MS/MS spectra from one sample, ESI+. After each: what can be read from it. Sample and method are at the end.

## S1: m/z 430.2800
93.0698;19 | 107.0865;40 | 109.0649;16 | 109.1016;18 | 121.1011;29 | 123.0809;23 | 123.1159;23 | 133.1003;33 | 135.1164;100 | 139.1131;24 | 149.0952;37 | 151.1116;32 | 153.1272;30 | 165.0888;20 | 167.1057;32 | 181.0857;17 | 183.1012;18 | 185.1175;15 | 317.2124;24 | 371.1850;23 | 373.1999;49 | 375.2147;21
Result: Likely formula C22H36O7 ([M+NH4]+, ion C22H40NO7+). (p = 0.99). RT 347 s.
Peak assignments: 317.2124 C20H29O3+; 185.1175 C10H17O3+; 183.1012 C10H15O3+; 181.0857 C10H13O3+; 167.1057 C10H15O2+; 109.1016 C8H13+; 109.0649 C7H9O+; 93.0698 C7H9+

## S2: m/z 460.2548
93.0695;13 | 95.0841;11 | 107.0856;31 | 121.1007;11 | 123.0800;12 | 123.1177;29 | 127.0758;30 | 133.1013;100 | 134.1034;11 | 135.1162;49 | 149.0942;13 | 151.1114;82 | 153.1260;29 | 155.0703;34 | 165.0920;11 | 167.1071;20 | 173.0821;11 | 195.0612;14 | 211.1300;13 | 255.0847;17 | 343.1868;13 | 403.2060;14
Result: Likely formula C22H34O9 ([M+NH4]+, ion C22H38NO9+). (p = 0.94). RT 318 s.
Peak assignments: 255.0847 C12H15O6+; 167.1071 C10H15O2+; 155.0703 C8H11O3+; 127.0758 C7H11O2+; 107.0856 C8H11+; 93.0695 C7H9+

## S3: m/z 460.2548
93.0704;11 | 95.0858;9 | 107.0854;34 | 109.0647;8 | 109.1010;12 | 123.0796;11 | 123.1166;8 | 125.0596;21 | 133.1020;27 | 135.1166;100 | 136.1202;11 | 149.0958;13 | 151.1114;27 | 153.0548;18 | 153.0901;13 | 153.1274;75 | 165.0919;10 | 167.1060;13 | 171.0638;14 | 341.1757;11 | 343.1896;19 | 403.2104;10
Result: Likely formula C22H34O9 ([M+NH4]+, ion C22H38NO9+). (p = 0.96). RT 344 s.
Peak assignments: 343.1896 C21H27O4+; 341.1757 C21H25O4+; 167.1060 C10H15O2+; 153.0901 C9H13O2+; 153.0548 C8H9O3+; 125.0596 C7H9O2+; 109.1010 C8H13+; 109.0647 C7H9O+; 107.0854 C8H11+; 95.0858 C7H11+; 93.0704 C7H9+

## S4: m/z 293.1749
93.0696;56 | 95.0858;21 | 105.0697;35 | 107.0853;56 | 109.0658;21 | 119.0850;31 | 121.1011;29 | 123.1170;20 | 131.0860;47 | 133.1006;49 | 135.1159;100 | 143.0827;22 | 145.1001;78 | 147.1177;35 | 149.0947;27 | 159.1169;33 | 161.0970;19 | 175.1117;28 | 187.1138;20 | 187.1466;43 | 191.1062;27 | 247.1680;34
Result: Likely formula C17H24O4 ([M+H]+, ion C17H25O4+). (p = 0.84). RT 335 s.
Peak assignments: 247.1680 C16H23O2+; 191.1062 C12H15O2+; 175.1117 C12H15O+; 159.1169 C12H15+; 145.1001 C11H13+; 131.0860 C10H11+; 119.0850 C9H11+; 107.0853 C8H11+; 105.0697 C8H9+; 95.0858 C7H11+; 93.0696 C7H9+

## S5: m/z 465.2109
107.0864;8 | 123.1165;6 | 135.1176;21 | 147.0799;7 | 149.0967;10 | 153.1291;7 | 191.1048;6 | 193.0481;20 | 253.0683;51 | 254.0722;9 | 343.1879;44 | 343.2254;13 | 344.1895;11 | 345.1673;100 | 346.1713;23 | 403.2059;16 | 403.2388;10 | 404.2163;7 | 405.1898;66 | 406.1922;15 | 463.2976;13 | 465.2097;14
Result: Likely formula C22H34O9 ([M+Na]+, ion C22H34NaO9+). This ion alone may not settle the call. (p = 0.90). RT 342 s.
Peak assignments: 343.2254 C20H32NaO3+; 253.0683 C10H14NaO6+; 193.0481 C10H9O4+; 191.1048 C10H16NaO2+; 147.0799 C10H11O+

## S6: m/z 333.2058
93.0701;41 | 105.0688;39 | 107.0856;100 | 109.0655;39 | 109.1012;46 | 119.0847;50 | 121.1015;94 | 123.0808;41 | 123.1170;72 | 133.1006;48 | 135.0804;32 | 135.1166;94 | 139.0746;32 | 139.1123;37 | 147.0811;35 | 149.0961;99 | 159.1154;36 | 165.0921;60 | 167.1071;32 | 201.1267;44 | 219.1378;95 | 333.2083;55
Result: Unknown. RT 358 s.

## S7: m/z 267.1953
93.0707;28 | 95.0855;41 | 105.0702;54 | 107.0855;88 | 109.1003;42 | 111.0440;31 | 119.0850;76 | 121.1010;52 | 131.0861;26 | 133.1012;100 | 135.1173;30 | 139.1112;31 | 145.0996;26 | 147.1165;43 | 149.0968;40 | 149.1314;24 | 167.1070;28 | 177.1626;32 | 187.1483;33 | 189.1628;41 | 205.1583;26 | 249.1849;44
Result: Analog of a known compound (CC1=C(CO)C2(C)CCCC(C)(C)C2C(=O)C1); mass difference +30.0106, +CH2O. Likely C16H26O3, observed as [M+H]+. The scaffold is a hypothesis. RT 346 s.
Peak assignments: 249.1849 C16H25O2+; 205.1583 C14H21O+; 189.1628 C14H21+; 177.1626 C13H21+; 167.1070 C10H15O2+; 149.1314 C11H17+; 147.1165 C11H15+; 139.1112 C9H15O+; 131.0861 C10H11+; 119.0850 C9H11+; 109.1003 C8H13+; 107.0855 C8H11+; 105.0702 C8H9+; 95.0855 C7H11+; 93.0707 C7H9+

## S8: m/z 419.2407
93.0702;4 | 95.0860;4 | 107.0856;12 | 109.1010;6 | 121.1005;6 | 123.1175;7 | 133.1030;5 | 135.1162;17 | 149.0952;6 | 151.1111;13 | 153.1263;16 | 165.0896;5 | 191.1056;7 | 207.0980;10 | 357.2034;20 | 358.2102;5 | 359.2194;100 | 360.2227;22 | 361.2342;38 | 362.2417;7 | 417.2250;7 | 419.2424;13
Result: Likely formula C22H36O6 ([M+Na]+, ion C22H36NaO6+). Class: Prenol lipids. (p = 0.96). RT 366 s.
Peak assignments: 419.2424 precursor; 361.2342 C20H34NaO4+; 359.2194 C20H32NaO4+; 207.0980 C10H16NaO3+; 191.1056 C12H15O2+; 109.1010 C8H13+; 107.0856 C8H11+; 95.0860 C7H11+; 93.0702 C7H9+

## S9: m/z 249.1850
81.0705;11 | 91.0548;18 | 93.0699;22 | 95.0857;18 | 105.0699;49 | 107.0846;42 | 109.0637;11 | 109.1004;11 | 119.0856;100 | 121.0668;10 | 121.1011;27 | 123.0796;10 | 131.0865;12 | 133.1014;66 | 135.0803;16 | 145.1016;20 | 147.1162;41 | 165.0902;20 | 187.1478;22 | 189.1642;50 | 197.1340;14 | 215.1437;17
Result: The ion is C16H25O2+. (p = 1.00). RT 362 s.
Peak assignments: 215.1437 C15H19O+; 189.1642 C14H21+; 187.1478 C14H19+; 165.0902 C10H13O2+; 147.1162 C11H15+; 145.1016 C11H13+; 135.0803 C9H11O+; 119.0856 C9H11+; 109.1004 C8H13+; 109.0637 C7H9O+; 107.0846 C8H11+; 105.0699 C8H9+; 95.0857 C7H11+; 93.0699 C7H9+; 91.0548 C7H7+; 81.0705 C6H9+

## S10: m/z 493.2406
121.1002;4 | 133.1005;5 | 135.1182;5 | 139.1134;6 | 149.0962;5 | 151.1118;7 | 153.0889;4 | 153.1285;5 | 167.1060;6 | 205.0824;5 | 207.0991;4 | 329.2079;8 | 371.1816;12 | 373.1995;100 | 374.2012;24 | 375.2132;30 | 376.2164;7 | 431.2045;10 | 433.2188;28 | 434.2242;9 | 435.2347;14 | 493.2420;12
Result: Likely formula C24H38O9 ([M+Na]+, ion C24H38NaO9+). (p = 0.97). RT 323 s.
Peak assignments: 493.2420 precursor; 433.2188 C22H34NaO7+; 375.2132 C20H32NaO5+; 371.1816 C20H28NaO5+; 329.2079 C19H30NaO3+; 205.0824 C10H14NaO3+; 167.1060 C10H15O2+

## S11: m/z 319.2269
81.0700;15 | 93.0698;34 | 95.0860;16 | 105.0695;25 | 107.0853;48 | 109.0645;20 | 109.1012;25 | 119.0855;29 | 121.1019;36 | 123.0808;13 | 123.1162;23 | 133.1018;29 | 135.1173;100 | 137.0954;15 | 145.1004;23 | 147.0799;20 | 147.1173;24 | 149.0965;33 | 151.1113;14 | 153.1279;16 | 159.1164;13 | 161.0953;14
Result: The ion is C20H31O3+. (p = 1.00). RT 354 s.
Peak assignments: 161.0953 C11H13O+; 159.1164 C12H15+; 147.1173 C11H15+; 147.0799 C10H11O+; 145.1004 C11H13+; 137.0954 C9H13O+; 119.0855 C9H11+; 109.1012 C8H13+; 109.0645 C7H9O+; 107.0853 C8H11+; 105.0695 C8H9+; 95.0860 C7H11+; 93.0698 C7H9+; 81.0700 C6H9+

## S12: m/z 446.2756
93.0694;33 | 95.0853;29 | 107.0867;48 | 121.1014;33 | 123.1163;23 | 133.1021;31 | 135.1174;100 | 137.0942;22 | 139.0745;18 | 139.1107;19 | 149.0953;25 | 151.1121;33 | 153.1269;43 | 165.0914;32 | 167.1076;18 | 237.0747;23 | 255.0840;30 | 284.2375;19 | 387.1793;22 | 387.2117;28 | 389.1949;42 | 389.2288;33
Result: The ion is C22H40NO8+. (p = 0.92). RT 347 s.
Peak assignments: 284.2375 C20H30N+; 237.0747 C12H13O5+; 165.0914 C10H13O2+; 139.1107 C9H15O+; 139.0745 C8H11O2+; 95.0853 C7H11+; 93.0694 C7H9+

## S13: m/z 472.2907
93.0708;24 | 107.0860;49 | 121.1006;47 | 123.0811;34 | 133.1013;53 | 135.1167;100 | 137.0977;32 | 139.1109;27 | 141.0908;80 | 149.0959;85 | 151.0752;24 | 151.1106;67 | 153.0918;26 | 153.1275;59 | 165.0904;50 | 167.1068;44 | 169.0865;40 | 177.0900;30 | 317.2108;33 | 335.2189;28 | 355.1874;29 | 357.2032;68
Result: Likely formula C24H38O8 ([M+NH4]+, ion C24H42NO8+). (p = 0.98). RT 332 s.
Peak assignments: 177.0900 C11H13O2+; 169.0865 C9H13O3+; 167.1068 C10H15O2+; 165.0904 C10H13O2+; 151.0752 C9H11O2+; 141.0908 C8H13O2+; 139.1109 C9H15O+; 107.0860 C8H11+

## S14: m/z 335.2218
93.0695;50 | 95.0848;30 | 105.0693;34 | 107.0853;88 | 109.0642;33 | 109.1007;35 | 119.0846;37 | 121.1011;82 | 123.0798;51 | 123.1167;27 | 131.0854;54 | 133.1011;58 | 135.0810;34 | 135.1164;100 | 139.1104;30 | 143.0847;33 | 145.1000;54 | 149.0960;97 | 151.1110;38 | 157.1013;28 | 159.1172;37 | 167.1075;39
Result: The ion is C20H31O4+. (p = 1.00) May be an in-source fragment of S13. RT 330 s.
Peak assignments: 159.1172 C12H15+; 157.1013 C12H13+; 145.1000 C11H13+; 143.0847 C11H11+; 135.0810 C9H11O+; 131.0854 C10H11+; 119.0846 C9H11+; 109.1007 C8H13+; 109.0642 C7H9O+; 107.0853 C8H11+; 105.0693 C8H9+; 95.0848 C7H11+; 93.0695 C7H9+

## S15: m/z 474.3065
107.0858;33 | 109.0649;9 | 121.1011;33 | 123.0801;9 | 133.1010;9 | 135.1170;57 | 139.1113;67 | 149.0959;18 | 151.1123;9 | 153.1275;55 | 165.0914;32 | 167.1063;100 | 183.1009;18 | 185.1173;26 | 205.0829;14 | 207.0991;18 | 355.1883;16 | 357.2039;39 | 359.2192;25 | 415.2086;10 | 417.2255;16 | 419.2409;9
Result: Likely formula C24H40O8 ([M+NH4]+, ion C24H44NO8+). (p = 0.94). RT 363 s.
Peak assignments: 359.2192 C22H31O4+; 357.2039 C22H29O4+; 185.1173 C10H17O3+; 183.1009 C10H15O3+; 167.1063 C10H15O2+; 165.0914 C10H13O2+; 139.1113 C9H15O+; 109.0649 C7H9O+; 107.0858 C8H11+

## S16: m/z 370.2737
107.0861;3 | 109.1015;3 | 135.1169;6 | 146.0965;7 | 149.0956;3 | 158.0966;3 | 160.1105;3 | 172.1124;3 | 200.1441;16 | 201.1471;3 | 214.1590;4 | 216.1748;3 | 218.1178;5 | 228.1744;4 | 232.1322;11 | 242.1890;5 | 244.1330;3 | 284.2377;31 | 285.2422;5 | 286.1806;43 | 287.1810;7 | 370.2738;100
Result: The ion is C24H36NO2+. (p = 0.99). RT 358 s.
Peak assignments: 370.2738 precursor; 286.1806 C18H24NO2+; 284.2377 C20H30N+; 244.1330 C15H18NO2+; 242.1890 C17H24N+; 232.1322 C14H18NO2+; 228.1744 C16H22N+; 218.1178 C13H16NO2+; 216.1748 C15H22N+; 214.1590 C15H20N+; 200.1441 C14H18N+; 172.1124 C12H14N+; 158.0966 C11H12N+; 146.0965 C10H12N+; 109.1015 C8H13+; 107.0861 C8H11+

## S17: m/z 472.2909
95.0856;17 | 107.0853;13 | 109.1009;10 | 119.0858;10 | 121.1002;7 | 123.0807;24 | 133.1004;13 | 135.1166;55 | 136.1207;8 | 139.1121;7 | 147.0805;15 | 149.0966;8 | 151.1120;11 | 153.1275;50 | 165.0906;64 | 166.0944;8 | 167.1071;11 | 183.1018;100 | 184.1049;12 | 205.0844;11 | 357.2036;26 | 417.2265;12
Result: Likely formula C24H38O8 ([M+NH4]+, ion C24H42NO8+). Class: Prenol lipids. (p = 0.97). RT 352 s.
Peak assignments: 357.2036 C22H29O4+; 205.0844 C12H13O3+; 183.1018 C10H15O3+; 167.1071 C10H15O2+; 165.0906 C10H13O2+; 147.0805 C10H11O+; 139.1121 C9H15O+; 119.0858 C9H11+; 109.1009 C8H13+; 107.0853 C8H11+; 95.0856 C7H11+

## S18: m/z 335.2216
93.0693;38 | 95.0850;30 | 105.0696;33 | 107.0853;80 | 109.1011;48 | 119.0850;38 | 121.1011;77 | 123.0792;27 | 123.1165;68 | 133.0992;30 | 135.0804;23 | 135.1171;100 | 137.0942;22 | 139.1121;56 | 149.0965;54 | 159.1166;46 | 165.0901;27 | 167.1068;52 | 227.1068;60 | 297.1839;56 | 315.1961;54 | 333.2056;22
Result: The ion is C20H31O4+. (p = 1.00). RT 361 s.
Peak assignments: 167.1068 C10H15O2+; 165.0901 C10H13O2+; 159.1166 C12H15+; 139.1121 C9H15O+; 135.0804 C9H11O+; 119.0850 C9H11+; 109.1011 C8H13+; 107.0853 C8H11+; 105.0696 C8H9+; 95.0850 C7H11+; 93.0693 C7H9+

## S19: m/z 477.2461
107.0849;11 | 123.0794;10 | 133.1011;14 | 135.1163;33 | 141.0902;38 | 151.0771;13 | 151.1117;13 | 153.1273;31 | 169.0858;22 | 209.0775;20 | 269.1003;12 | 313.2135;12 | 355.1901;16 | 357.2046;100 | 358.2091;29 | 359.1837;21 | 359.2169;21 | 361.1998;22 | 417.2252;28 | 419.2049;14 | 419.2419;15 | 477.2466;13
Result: Likely formula C24H38O8 ([M+Na]+, ion C24H38NaO8+). (p = 0.97). RT 331 s.
Peak assignments: 477.2466 precursor; 417.2252 C22H34NaO6+; 359.2169 C20H32NaO4+; 355.1901 C22H27O4+; 313.2135 C19H30NaO2+; 209.0775 C9H14NaO4+; 169.0858 C9H13O3+; 141.0902 C8H13O2+; 107.0849 C8H11+

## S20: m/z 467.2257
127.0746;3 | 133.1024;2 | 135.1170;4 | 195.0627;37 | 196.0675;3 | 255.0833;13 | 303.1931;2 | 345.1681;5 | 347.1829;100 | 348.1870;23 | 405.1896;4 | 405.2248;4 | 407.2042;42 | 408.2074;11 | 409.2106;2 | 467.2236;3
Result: Unknown. RT 320 s.

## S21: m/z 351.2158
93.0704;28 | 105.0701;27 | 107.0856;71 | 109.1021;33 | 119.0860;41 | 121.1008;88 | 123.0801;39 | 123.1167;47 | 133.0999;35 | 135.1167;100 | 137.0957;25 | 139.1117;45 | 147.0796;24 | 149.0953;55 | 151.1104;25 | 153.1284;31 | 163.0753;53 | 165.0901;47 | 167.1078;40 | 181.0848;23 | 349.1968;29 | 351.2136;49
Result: Likely formula C20H30O5 ([M+H]+, ion C20H31O5+). (p = 0.84). RT 317 s.
Peak assignments: 351.2136 precursor; 181.0848 C10H13O3+; 165.0901 C10H13O2+; 163.0753 C10H11O2+; 147.0796 C10H11O+; 139.1117 C9H15O+; 137.0957 C9H13O+; 119.0860 C9H11+; 107.0856 C8H11+; 105.0701 C8H9+; 93.0704 C7H9+

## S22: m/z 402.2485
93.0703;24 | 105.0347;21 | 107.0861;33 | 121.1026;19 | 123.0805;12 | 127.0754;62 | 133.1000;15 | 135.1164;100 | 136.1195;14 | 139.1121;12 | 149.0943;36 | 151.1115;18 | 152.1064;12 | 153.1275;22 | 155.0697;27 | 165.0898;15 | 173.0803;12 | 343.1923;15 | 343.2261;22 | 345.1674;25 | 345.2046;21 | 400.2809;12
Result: Likely formula C20H32O7 ([M+NH4]+, ion C20H36NO7+). (p = 0.95). RT 341 s.
Peak assignments: 173.0803 C8H13O4+; 165.0898 C10H13O2+; 155.0697 C8H11O3+; 152.1064 C9H14NO+; 139.1121 C9H15O+; 127.0754 C7H11O2+; 107.0861 C8H11+; 93.0703 C7H9+

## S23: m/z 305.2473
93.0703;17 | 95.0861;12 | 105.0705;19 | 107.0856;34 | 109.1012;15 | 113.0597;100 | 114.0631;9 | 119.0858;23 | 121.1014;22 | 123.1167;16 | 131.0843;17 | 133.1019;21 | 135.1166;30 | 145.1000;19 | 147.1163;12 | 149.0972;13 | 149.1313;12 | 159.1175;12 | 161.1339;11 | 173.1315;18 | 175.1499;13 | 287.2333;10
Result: The ion is C20H33O2+. (p = 1.00). RT 338 s.
Peak assignments: 173.1315 C13H17+; 159.1175 C12H15+; 149.1313 C11H17+; 147.1163 C11H15+; 145.1000 C11H13+; 119.0858 C9H11+; 113.0597 C6H9O2+; 109.1012 C8H13+; 107.0856 C8H11+; 105.0705 C8H9+; 95.0861 C7H11+; 93.0703 C7H9+

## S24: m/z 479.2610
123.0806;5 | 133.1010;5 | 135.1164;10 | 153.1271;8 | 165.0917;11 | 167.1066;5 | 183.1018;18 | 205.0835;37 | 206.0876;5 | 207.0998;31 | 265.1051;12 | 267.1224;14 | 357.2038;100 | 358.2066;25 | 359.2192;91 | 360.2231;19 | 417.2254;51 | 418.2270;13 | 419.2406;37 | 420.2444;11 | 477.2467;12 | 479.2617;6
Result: Likely formula C24H40O8 ([M+Na]+, ion C24H40NaO8+). (p = 0.97). RT 356 s.
Peak assignments: 479.2617 precursor; 419.2406 C22H36NaO6+; 267.1224 C14H19O5+; 207.0998 C10H16NaO3+; 205.0835 C10H14NaO3+; 183.1018 C10H15O3+; 167.1066 C10H15O2+; 165.0917 C10H13O2+

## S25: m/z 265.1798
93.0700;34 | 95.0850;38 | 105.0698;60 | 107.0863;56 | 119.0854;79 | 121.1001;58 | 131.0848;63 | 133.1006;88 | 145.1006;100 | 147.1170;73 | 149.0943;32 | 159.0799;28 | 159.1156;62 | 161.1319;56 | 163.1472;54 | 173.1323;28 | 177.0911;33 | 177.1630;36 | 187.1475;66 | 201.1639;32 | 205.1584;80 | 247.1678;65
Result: The ion is C16H25O3+. (p = 1.00). RT 349 s.
Peak assignments: 247.1678 C16H23O2+; 205.1584 C14H21O+; 201.1639 C15H21+; 187.1475 C14H19+; 177.1630 C13H21+; 177.0911 C11H13O2+; 173.1323 C13H17+; 163.1472 C12H19+; 161.1319 C12H17+; 159.1156 C12H15+; 147.1170 C11H15+; 145.1006 C11H13+; 131.0848 C10H11+; 119.0854 C9H11+; 107.0863 C8H11+; 105.0698 C8H9+; 95.0850 C7H11+; 93.0700 C7H9+

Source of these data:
Source given for the study: food metagenome
Acquired on: maXis
Extract: ethanol
Material: food and beverage
Method: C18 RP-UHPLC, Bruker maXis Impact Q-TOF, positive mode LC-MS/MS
Dataset: Global Foodomics dataset 3500
Repository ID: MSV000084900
